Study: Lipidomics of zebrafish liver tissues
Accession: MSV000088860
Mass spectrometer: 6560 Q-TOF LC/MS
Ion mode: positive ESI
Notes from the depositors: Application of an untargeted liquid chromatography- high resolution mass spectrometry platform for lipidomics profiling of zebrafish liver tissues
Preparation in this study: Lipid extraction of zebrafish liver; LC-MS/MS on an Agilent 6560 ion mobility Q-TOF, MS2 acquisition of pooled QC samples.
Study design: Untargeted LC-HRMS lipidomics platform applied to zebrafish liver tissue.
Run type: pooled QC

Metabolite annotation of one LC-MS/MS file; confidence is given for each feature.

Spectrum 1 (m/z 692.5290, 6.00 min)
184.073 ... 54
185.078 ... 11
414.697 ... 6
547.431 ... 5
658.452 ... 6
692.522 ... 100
[M+H]+ of PC 29:0, C37H74NO8P (rule-based lipid annotation).

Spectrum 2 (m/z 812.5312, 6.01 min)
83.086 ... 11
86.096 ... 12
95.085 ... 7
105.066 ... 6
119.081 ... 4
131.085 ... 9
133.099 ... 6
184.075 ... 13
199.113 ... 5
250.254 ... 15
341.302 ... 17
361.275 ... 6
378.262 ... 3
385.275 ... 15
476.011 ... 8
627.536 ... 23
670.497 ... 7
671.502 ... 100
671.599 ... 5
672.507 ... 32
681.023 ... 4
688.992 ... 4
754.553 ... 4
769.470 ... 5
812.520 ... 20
phosphatidylethanolamine; PE 42:10; C47H74NO8P; [M+H]+.

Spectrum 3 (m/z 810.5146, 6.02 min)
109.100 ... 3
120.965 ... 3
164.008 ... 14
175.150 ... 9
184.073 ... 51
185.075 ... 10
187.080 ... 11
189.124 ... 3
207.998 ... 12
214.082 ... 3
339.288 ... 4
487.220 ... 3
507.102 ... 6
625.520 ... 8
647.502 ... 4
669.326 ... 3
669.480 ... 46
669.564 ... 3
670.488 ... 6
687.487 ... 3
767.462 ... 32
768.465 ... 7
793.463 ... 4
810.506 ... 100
Ion formula C45H74NNaO8P+; adduct and structure open. Likely class: Glycerophospholipids. (p = 0.95)

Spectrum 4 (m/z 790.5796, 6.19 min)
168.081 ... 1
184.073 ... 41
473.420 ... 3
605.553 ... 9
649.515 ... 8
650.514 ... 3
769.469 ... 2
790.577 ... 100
[M+H]+ of PC O-38:7, C46H80NO7P (rule-based lipid annotation).

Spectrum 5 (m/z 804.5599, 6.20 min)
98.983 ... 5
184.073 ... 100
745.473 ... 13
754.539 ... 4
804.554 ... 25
[M+H]+ of PC 38:7, C46H78NO8P. (p = 0.92)

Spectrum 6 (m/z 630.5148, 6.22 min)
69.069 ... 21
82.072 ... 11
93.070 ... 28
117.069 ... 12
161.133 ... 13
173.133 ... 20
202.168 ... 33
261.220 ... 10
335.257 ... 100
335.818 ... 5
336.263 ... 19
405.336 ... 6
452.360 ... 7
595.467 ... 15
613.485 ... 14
Head-group and chain ions give diacylglycerol: DG 18:3_18:3, C39H64O5, [M+NH4]+.

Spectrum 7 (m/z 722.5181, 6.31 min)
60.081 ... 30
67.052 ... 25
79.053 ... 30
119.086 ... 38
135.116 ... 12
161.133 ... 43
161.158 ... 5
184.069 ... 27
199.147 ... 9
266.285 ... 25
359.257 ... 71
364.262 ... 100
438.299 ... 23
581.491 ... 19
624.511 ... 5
Ion formula C41H73NO7P+; adduct and structure open. Likely class: Glycerophospholipids. (p = 1.00)

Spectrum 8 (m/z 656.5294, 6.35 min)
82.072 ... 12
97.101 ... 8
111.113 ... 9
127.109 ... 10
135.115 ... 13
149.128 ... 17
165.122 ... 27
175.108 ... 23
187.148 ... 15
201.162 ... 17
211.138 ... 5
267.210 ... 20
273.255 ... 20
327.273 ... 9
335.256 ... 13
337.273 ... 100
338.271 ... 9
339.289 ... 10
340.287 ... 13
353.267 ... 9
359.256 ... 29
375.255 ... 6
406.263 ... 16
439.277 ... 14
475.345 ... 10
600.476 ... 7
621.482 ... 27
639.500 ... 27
DG 18:2_20:5, C41H66O5, [M+NH4]+; diacylglycerol by its class-specific fragments.

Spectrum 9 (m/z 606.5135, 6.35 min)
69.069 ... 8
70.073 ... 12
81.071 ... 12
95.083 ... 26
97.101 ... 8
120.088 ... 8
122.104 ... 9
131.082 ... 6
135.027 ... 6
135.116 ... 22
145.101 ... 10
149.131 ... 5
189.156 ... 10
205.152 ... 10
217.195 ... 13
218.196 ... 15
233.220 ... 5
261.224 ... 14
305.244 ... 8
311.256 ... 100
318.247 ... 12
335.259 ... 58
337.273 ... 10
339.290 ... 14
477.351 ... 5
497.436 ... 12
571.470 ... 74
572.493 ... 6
DG 16:1_18:3, C37H64O5, [M+NH4]+; diacylglycerol by its class-specific fragments.

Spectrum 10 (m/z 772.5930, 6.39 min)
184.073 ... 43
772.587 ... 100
Ion formula C43H83NO8P+; adduct and structure open. Likely class: Glycerophospholipids. (p = 1.00)

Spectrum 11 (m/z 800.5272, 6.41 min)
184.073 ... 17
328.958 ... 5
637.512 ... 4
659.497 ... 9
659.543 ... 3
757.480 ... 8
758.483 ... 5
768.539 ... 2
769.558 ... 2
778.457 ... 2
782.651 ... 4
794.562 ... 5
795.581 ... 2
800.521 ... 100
phosphatidylcholine; PC 38:9; C46H74NO8P; [M+H]+.

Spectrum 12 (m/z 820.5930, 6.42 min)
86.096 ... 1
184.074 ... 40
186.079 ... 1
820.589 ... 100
Ion formula C47H83NO8P+; adduct and structure open. Likely class: Glycerophospholipids. (p = 0.99)

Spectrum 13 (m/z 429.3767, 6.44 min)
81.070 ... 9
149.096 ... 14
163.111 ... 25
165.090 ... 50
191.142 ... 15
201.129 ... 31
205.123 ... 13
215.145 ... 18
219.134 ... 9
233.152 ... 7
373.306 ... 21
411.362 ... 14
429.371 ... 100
Ion formula C29H49O2+; adduct and structure open. (p = 0.91)

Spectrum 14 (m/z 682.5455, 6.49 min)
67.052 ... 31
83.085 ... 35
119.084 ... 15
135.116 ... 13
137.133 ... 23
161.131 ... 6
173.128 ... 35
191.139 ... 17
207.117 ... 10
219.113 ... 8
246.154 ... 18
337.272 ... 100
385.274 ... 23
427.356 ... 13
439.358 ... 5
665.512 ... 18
Ion C43H72NO5+, likely [M+NH4]+ of C43H68O5; structure open. (p = 0.97)

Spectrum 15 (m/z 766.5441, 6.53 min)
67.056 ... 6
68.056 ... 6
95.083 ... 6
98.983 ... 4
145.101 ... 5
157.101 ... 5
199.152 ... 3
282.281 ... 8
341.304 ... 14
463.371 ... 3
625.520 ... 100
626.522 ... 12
Fragments are those of a phosphatidylethanolamine. Mass fits PE 38:5, C43H76NO8P, as [M+H]+.

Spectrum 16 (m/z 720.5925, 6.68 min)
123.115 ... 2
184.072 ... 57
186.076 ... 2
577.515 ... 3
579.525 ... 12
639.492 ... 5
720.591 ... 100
Lipid: PC O-32:0 (C40H82NO7P, [M+H]+).

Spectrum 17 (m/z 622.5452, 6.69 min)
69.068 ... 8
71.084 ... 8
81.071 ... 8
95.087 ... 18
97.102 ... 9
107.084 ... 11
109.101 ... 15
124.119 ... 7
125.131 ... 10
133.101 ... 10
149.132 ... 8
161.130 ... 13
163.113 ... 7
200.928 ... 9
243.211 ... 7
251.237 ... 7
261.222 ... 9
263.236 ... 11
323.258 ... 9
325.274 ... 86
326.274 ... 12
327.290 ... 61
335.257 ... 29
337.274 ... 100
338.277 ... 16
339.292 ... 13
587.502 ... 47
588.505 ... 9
DG 35:3, C38H68O5, [M+NH4]+; diacylglycerol by its class-specific fragments.

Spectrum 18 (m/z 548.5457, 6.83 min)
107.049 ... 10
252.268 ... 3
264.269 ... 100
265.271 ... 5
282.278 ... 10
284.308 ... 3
Level 3: Cer 18:1;O2/18:0 | C36H71NO3 | [M+H-H2O]+.

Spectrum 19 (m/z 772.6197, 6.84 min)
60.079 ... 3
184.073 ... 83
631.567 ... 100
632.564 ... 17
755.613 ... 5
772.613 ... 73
No annotation.

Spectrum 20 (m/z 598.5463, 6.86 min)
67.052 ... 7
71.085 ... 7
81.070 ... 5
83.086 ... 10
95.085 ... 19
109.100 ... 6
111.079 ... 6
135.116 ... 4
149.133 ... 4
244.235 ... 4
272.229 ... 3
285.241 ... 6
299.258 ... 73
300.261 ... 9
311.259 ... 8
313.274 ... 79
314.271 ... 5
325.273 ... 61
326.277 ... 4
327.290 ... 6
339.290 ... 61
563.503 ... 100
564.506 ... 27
diacylglycerol; DG 33:1; C36H68O5; [M+NH4]+.

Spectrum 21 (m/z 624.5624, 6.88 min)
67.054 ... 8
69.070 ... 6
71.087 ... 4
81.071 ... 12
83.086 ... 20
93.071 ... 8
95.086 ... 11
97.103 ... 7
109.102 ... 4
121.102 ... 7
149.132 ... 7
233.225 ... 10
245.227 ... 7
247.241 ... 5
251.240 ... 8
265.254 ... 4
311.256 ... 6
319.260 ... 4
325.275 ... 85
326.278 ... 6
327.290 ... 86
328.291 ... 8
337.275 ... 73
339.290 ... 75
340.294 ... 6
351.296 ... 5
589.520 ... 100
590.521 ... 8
DG 35:2, C38H70O5, [M+NH4]+; diacylglycerol by its class-specific fragments. Sum composition; the individual chains are not resolved.

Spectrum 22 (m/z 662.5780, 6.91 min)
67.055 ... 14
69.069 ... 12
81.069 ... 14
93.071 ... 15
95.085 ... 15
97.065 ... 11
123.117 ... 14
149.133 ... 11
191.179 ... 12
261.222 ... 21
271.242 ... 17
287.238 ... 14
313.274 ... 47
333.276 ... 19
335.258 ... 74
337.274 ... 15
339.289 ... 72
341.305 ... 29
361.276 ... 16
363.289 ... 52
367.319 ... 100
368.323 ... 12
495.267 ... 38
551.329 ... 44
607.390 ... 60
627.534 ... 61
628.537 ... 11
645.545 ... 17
Level 3: DG 38:4 | C41H72O5 | [M+NH4]+. Only the total of carbons and double bonds is known.
